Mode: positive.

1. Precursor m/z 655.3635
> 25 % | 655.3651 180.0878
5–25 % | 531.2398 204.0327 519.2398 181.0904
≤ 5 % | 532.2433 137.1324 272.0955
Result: Unassigned. RT 11.4 min.

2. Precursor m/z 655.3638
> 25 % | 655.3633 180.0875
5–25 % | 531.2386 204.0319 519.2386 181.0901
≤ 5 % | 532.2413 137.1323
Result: Unassigned. RT 11.4 min.

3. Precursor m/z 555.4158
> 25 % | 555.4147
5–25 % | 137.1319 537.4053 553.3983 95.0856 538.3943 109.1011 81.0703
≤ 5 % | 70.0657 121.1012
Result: Precursor ion composition C34H55N2O4+; no structure assigned. RT 11.6 min.
Peak formulas, by exact mass: 70.0657: C4H8N+ | 81.0703: C6H9+ | 95.0856: C7H11+ | 109.1011: C8H13+ | 537.4053: C34H53N2O3+ loss of H2O | 555.4147: C34H55N2O4+ (precursor)

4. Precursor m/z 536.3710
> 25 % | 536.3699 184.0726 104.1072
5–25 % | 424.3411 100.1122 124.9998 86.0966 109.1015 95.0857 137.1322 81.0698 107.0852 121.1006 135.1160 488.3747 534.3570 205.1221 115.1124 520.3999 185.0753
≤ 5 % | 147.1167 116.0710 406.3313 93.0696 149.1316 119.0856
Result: Lipid: LPC 19:1 (C27H54NO7P, [M+H]+). RT 11.6 min.
Peak formulas, by exact mass: 81.0698: C6H9+ | 86.0966: C5H12N+ | 93.0696: C7H9+ | 95.0857: C7H11+ | 100.1122: C6H14N+ | 104.1072: C5H14NO+ | 107.0852: C8H11+ | 109.1015: C8H13+ | 115.1124: C7H15O+ | 116.0710: C5H10NO2+ | 119.0856: C9H11+ | 124.9998: C2H6O4P+ | 147.1167: C11H15+ | 149.1316: C11H17+ | 184.0726: C5H15NO4P+ | 205.1221: C13H17O2+ | 406.3313: C25H44NO3+ loss of C2H11O4P | 424.3411: C25H46NO4+ loss of C2H9O3P | 536.3699: C27H55NO7P+ (precursor)

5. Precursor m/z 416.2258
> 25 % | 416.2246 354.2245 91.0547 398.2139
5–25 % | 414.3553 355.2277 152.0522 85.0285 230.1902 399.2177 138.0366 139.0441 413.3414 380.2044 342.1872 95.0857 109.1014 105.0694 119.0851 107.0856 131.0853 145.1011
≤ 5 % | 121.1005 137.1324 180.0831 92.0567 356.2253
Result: C24H34NO3S+; most likely C24H33NO3S as [M+H]+. No structure assigned. Confidence 0.92. RT 11.7 min.
Peak formulas, by exact mass: 85.0285: C4H5O2+ | 91.0547: C7H7+ | 95.0857: C7H11+ | 105.0694: C8H9+ | 107.0856: C8H11+ | 109.1014: C8H13+ | 119.0851: C9H11+ | 131.0853: C10H11+ | 138.0366: C7H8NS+ | 145.1011: C11H13+ | 152.0522: C8H10NS+ | 180.0831: C10H14NS+ | 230.1902: C16H24N+ loss of C8H10O3S | 342.1872: C21H28NOS+ loss of C3H6O2 | 354.2245: C23H32NS+ loss of CH2O3 | 380.2044: C24H30NOS+ loss of 2 H2O | 398.2139: C24H32NO2S+ loss of H2O | 416.2246: C24H34NO3S+ (precursor)

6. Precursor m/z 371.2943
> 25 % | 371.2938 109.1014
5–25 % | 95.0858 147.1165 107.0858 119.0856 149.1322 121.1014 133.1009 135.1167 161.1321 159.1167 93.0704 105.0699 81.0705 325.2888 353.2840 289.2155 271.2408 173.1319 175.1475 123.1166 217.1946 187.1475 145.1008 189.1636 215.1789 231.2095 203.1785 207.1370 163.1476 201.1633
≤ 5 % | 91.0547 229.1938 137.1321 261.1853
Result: Ion formula C25H39O2+; adduct and structure open. Confidence 0.99. RT 11.9 min.
Peak formulas, by exact mass: 81.0705: C6H9+ | 91.0547: C7H7+ | 93.0704: C7H9+ | 95.0858: C7H11+ | 105.0699: C8H9+ | 107.0858: C8H11+ | 109.1014: C8H13+ | 119.0856: C9H11+ | 133.1009: C10H13+ | 145.1008: C11H13+ | 147.1165: C11H15+ | 149.1322: C11H17+ | 159.1167: C12H15+ | 161.1321: C12H17+ | 163.1476: C12H19+ | 173.1319: C13H17+ loss of C12H22O2 | 175.1475: C13H19+ loss of C12H20O2 | 187.1475: C14H19+ loss of C11H20O2 | 189.1636: C14H21+ loss of C11H18O2 | 201.1633: C15H21+ loss of C10H18O2 | 203.1785: C15H23+ loss of C10H16O2 | 207.1370: C13H19O2+ loss of C12H20 | 215.1789: C16H23+ loss of C9H16O2 | 217.1946: C16H25+ loss of C9H14O2 | 229.1938: C17H25+ loss of C8H14O2 | 231.2095: C17H27+ loss of C8H12O2 | 261.1853: C17H25O2+ loss of C8H14 | 271.2408: C20H31+ loss of C5H8O2 | 289.2155: C19H29O2+ loss of C6H10 | 325.2888: C24H37+ loss of CH2O2 | 353.2840: C25H37O+ loss of H2O | 371.2938: C25H39O2+ (precursor)

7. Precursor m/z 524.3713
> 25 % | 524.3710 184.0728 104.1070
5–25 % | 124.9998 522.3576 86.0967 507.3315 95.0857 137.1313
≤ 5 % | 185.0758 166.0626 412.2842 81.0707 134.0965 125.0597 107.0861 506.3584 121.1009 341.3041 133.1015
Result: Level 3: LPC 18:0 | C26H54NO7P | [M+H]+. The spectrum gives chain length, not branching or attachment site. RT 11.9 min.
Peak formulas, by exact mass: 86.0967: C5H12N+ | 95.0857: C7H11+ | 104.1070: C5H14NO+ | 124.9998: C2H6O4P+ | 166.0626: C5H13NO3P+ | 184.0728: C5H15NO4P+ | 524.3710: C26H55NO7P+ (precursor)

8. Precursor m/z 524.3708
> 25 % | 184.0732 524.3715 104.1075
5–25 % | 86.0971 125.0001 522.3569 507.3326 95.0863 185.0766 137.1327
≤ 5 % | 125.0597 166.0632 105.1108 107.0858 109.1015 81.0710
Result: lysophosphatidylcholine; LPC 18:0; C26H54NO7P; [M+H]+. Branching and the place of the chain on the backbone are not determined. RT 11.9 min.
Peak formulas, by exact mass: 86.0971: C5H12N+ | 95.0863: C7H11+ | 104.1075: C5H14NO+ | 125.0001: C2H6O4P+ | 125.0597: C7H9O2+ | 166.0632: C5H13NO3P+ | 184.0732: C5H15NO4P+ | 524.3715: C26H55NO7P+ (precursor)

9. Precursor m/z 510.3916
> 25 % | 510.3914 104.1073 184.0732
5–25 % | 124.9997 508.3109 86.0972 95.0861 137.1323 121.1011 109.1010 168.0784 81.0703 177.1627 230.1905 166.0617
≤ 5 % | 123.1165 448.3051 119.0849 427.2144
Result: [M+H]+ of C26H56NO6P. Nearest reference: LPC O-18:0; the fit is partial. Branching and the place of the chain on the backbone are not determined. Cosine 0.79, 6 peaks. RT 12.0 min.
Peak formulas, by exact mass: 86.0972: C5H12N+ | 104.1073: C5H14NO+ | 124.9997: C2H6O4P+ | 166.0617: C5H13NO3P+ | 184.0732: C5H15NO4P+ | 510.3914: C26H57NO6P+ (precursor)

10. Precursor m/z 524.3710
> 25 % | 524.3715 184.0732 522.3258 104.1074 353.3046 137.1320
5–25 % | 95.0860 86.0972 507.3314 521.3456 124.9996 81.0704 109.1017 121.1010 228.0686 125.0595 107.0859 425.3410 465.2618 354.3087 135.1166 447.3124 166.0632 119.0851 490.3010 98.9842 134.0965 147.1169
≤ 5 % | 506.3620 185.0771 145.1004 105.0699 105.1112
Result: lysophosphatidylcholine; LPC 18:0; C26H54NO7P; [M+H]+. Branching and the place of the chain on the backbone are not determined. RT 12.0 min.
Peak formulas, by exact mass: 81.0704: C6H9+ | 86.0972: C5H12N+ | 95.0860: C7H11+ | 98.9842: H4O4P+ | 104.1074: C5H14NO+ | 105.0699: C8H9+ | 107.0859: C8H11+ | 109.1017: C8H13+ | 119.0851: C9H11+ | 124.9996: C2H6O4P+ | 125.0595: C7H9O2+ | 134.0965: C9H12N+ | 145.1004: C11H13+ | 147.1169: C11H15+ | 166.0632: C5H13NO3P+ | 184.0732: C5H15NO4P+ | 353.3046: C22H41O3+ loss of C4H14NO4P | 506.3620: C26H53NO6P+ loss of H2O | 524.3715: C26H55NO7P+ (precursor)

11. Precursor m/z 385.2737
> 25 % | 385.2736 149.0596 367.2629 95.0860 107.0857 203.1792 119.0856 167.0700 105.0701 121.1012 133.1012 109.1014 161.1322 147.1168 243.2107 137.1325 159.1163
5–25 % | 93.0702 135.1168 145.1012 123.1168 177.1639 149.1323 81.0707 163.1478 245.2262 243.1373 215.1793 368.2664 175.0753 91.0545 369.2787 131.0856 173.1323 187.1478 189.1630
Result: Ion formula C25H37O3+; adduct and structure open. Confidence 1.00. RT 12.1 min.
Peak formulas, by exact mass: 81.0707: C6H9+ | 91.0545: C7H7+ | 93.0702: C7H9+ | 95.0860: C7H11+ | 105.0701: C8H9+ | 107.0857: C8H11+ | 109.1014: C8H13+ | 119.0856: C9H11+ | 131.0856: C10H11+ | 133.1012: C10H13+ | 145.1012: C11H13+ | 147.1168: C11H15+ | 149.0596: C9H9O2+ | 149.1323: C11H17+ | 159.1163: C12H15+ | 161.1322: C12H17+ | 163.1478: C12H19+ | 167.0700: C9H11O3+ | 173.1323: C13H17+ | 175.0753: C11H11O2+ | 177.1639: C13H21+ | 187.1478: C14H19+ loss of C11H18O3 | 189.1630: C14H21+ loss of C11H16O3 | 203.1792: C15H23+ loss of C10H14O3 | 215.1793: C16H23+ loss of C9H14O3 | 243.1373: C16H19O2+ loss of C9H18O | 243.2107: C18H27+ loss of C7H10O3 | 245.2262: C18H29+ loss of C7H8O3 | 367.2629: C25H35O2+ loss of H2O | 385.2736: C25H37O3+ (precursor)

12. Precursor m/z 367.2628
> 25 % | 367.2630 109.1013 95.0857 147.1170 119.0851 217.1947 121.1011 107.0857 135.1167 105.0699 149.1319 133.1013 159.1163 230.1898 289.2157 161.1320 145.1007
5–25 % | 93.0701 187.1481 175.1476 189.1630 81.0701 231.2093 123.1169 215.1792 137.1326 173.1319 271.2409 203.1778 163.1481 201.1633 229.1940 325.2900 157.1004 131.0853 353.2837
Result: Best ion formula, uncertain: C25H35O2+. Confidence 0.81. RT 12.1 min.
Peak formulas, by exact mass: 81.0701: C6H9+ | 93.0701: C7H9+ | 95.0857: C7H11+ | 105.0699: C8H9+ | 107.0857: C8H11+ | 109.1013: C8H13+ | 119.0851: C9H11+ | 131.0853: C10H11+ | 133.1013: C10H13+ | 145.1007: C11H13+ | 147.1170: C11H15+ | 149.1319: C11H17+ | 157.1004: C12H13+ | 159.1163: C12H15+ | 161.1320: C12H17+ | 163.1481: C12H19+ | 173.1319: C13H17+ loss of C12H18O2 | 175.1476: C13H19+ loss of C12H16O2 | 187.1481: C14H19+ loss of C11H16O2 | 189.1630: C14H21+ loss of C11H14O2 | 201.1633: C15H21+ loss of C10H14O2 | 203.1778: C15H23+ loss of C10H12O2 | 215.1792: C16H23+ loss of C9H12O2 | 217.1947: C16H25+ loss of C9H10O2 | 229.1940: C17H25+ loss of C8H10O2 | 231.2093: C17H27+ loss of C8H8O2 | 271.2409: C20H31+ loss of C5H4O2 | 289.2157: C19H29O2+ loss of C6H6 | 367.2630: C25H35O2+ (precursor)

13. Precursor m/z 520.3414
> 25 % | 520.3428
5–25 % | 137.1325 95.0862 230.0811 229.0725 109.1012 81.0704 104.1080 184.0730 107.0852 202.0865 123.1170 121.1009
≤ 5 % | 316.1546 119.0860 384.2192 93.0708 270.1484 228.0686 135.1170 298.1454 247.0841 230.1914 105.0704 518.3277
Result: LPC 18:2, C26H50NO7P, [M+H]+; lysophosphatidylcholine by its class-specific fragments. RT 12.1 min.
Peak formulas, by exact mass: 81.0704: C6H9+ | 93.0708: C7H9+ | 95.0862: C7H11+ | 104.1080: C5H14NO+ | 105.0704: C8H9+ | 107.0852: C8H11+ | 109.1012: C8H13+ | 119.0860: C9H11+ | 184.0730: C5H15NO4P+ | 202.0865: C12H12NO2+ | 230.0811: C13H12NO3+ | 230.1914: C16H24N+ | 270.1484: C17H20NO2+ | 520.3428: C26H51NO7P+ (precursor)

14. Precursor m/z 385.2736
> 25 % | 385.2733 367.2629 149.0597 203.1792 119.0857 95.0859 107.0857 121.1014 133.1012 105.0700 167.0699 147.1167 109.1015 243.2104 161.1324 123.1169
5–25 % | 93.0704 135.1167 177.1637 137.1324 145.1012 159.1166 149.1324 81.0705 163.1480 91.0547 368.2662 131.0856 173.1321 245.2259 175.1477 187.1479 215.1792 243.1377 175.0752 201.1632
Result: Ion formula C25H37O3+; adduct and structure open. Likely class: Prenol lipids. Confidence 1.00. RT 12.1 min.
Peak formulas, by exact mass: 81.0705: C6H9+ | 91.0547: C7H7+ | 93.0704: C7H9+ | 95.0859: C7H11+ | 105.0700: C8H9+ | 107.0857: C8H11+ | 109.1015: C8H13+ | 119.0857: C9H11+ | 131.0856: C10H11+ | 133.1012: C10H13+ | 145.1012: C11H13+ | 147.1167: C11H15+ | 149.0597: C9H9O2+ | 149.1324: C11H17+ | 159.1166: C12H15+ | 161.1324: C12H17+ | 163.1480: C12H19+ | 167.0699: C9H11O3+ | 173.1321: C13H17+ | 175.0752: C11H11O2+ | 175.1477: C13H19+ | 177.1637: C13H21+ | 187.1479: C14H19+ loss of C11H18O3 | 201.1632: C15H21+ loss of C10H16O3 | 203.1792: C15H23+ loss of C10H14O3 | 215.1792: C16H23+ loss of C9H14O3 | 243.1377: C16H19O2+ loss of C9H18O | 243.2104: C18H27+ loss of C7H10O3 | 245.2259: C18H29+ loss of C7H8O3 | 367.2629: C25H35O2+ loss of H2O | 385.2733: C25H37O3+ (precursor)

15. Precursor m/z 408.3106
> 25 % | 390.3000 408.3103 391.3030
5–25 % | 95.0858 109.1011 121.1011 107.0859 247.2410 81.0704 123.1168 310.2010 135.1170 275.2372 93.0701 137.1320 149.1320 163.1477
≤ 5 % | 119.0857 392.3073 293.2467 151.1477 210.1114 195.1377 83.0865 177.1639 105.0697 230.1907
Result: C24H42NO4+; most likely C24H41NO4 as [M+H]+. No structure assigned. Confidence 0.84. RT 12.1 min.
Peak formulas, by exact mass: 81.0704: C6H9+ | 93.0701: C7H9+ | 95.0858: C7H11+ | 107.0859: C8H11+ | 109.1011: C8H13+ | 119.0857: C9H11+ | 149.1320: C11H17+ | 163.1477: C12H19+ | 247.2410: C18H31+ loss of C6H11NO4 | 275.2372: C19H31O+ loss of C5H11NO3 | 310.2010: C17H28NO4+ loss of C7H14 | 390.3000: C24H40NO3+ loss of H2O | 408.3103: C24H42NO4+ (precursor)

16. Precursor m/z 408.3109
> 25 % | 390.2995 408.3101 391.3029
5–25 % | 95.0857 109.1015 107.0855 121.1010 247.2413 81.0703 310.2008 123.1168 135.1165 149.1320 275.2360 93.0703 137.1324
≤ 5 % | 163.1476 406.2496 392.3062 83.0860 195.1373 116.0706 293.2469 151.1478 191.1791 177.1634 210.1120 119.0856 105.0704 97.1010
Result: C24H42NO4+; most likely C24H41NO4 as [M+H]+. No structure assigned. Confidence 0.84. RT 12.2 min.
Peak formulas, by exact mass: 81.0703: C6H9+ | 93.0703: C7H9+ | 95.0857: C7H11+ | 107.0855: C8H11+ | 109.1015: C8H13+ | 149.1320: C11H17+ | 163.1476: C12H19+ | 247.2413: C18H31+ loss of C6H11NO4 | 275.2360: C19H31O+ loss of C5H11NO3 | 310.2008: C17H28NO4+ loss of C7H14 | 390.2995: C24H40NO3+ loss of H2O | 408.3101: C24H42NO4+ (precursor)

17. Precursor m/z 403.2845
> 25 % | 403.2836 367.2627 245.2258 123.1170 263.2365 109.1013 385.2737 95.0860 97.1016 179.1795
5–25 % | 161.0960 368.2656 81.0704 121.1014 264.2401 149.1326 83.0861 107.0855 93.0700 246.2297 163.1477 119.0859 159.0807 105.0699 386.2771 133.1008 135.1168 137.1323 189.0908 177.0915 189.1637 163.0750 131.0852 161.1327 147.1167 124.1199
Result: Ion formula C25H39O4+; adduct and structure open. Confidence 1.00. RT 12.2 min.
Peak formulas, by exact mass: 81.0704: C6H9+ | 83.0861: C6H11+ | 93.0700: C7H9+ | 95.0860: C7H11+ | 97.1016: C7H13+ | 105.0699: C8H9+ | 107.0855: C8H11+ | 109.1013: C8H13+ | 119.0859: C9H11+ | 131.0852: C10H11+ | 133.1008: C10H13+ | 147.1167: C11H15+ | 149.1326: C11H17+ | 159.0807: C11H11O+ | 161.0960: C11H13O+ | 161.1327: C12H17+ | 163.0750: C10H11O2+ | 163.1477: C12H19+ | 177.0915: C11H13O2+ | 179.1795: C13H23+ | 189.0908: C12H13O2+ | 189.1637: C14H21+ | 245.2258: C18H29+ loss of C7H10O4 | 263.2365: C18H31O+ loss of C7H8O3 | 367.2627: C25H35O2+ loss of 2 H2O | 385.2737: C25H37O3+ loss of H2O | 403.2836: C25H39O4+ (precursor)

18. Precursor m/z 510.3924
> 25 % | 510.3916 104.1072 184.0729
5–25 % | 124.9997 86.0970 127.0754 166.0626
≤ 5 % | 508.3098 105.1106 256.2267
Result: Lipid LPC O-18:0 (C26H56NO6P, [M+H]+), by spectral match. The spectrum gives chain length, not branching or attachment site. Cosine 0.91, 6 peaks. RT 12.3 min.
Peak formulas, by exact mass: 86.0970: C5H12N+ | 104.1072: C5H14NO+ | 124.9997: C2H6O4P+ | 166.0626: C5H13NO3P+ | 184.0729: C5H15NO4P+ | 510.3916: C26H57NO6P+ (precursor)

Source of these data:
Organism or sample type: Tethya (sponge)
Material: frozen sponge tissue
Extract: dichloromethane-methanol (1:1)
Method: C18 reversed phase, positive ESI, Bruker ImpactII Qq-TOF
Setting: Solomon Islands
Title: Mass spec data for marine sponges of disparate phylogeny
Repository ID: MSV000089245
